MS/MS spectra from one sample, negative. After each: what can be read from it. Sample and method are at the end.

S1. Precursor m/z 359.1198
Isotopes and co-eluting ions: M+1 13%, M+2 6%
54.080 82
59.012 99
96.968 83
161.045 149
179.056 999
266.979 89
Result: Ion formula C12H23O12-; adduct and structure open. Class: Organooxygen compounds. RT 159 s. Collision energy 57.
Peak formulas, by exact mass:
  m/z 59.012 C2H3O2-
  m/z 161.045 C6H9O5-
  m/z 179.056 C6H11O6-

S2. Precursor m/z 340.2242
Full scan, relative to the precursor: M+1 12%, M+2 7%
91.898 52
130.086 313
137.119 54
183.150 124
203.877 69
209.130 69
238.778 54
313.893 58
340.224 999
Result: Ion formula C17H30N3O4-; adduct and structure open. RT 121 s. Collision energy 57.
Peak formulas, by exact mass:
  m/z 130.086 C6H12NO2-
  m/z 183.150 C10H19N2O-
  m/z 340.224 precursor

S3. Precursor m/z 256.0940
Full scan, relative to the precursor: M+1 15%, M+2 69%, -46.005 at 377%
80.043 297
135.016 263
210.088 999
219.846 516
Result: Ion formula C10H14N3O5-; adduct and structure open. This ion alone may not settle the call. RT 88 s. Collision energy 57.
Peak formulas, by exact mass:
  m/z 210.088 C9H12N3O3-

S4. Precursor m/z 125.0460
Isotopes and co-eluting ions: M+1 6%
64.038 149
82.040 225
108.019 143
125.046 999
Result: C4H5N4O-; most likely C4H6N4O as [M-H]-. No structure assigned. RT 87 s. Collision energy 57.
Chance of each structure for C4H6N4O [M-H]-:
  0.48 5-Aminoimidazole-4-carboxamide, NC(=O)c1nc[nH]c1N
  0.06 5-amino-1H-pyrazole-4-carboxamide, NC(=O)c1cn[nH]c1N
  0.46 something else
Peak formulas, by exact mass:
  m/z 82.040 C3H4N3-
  m/z 108.019 C4H2N3O-
  m/z 125.046 precursor

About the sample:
Mass spectrometer: Thermo Q Exactive HF hybrid Orbitrap
Study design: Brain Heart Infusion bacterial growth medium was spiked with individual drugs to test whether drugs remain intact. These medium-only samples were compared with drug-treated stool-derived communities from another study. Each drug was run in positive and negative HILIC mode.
Sample: dose: 20 µM; treatment: Tripelennaminehydrochloride; material: bacterial growth medium; run type: medium control; medium: Brain Heart Infusion
Data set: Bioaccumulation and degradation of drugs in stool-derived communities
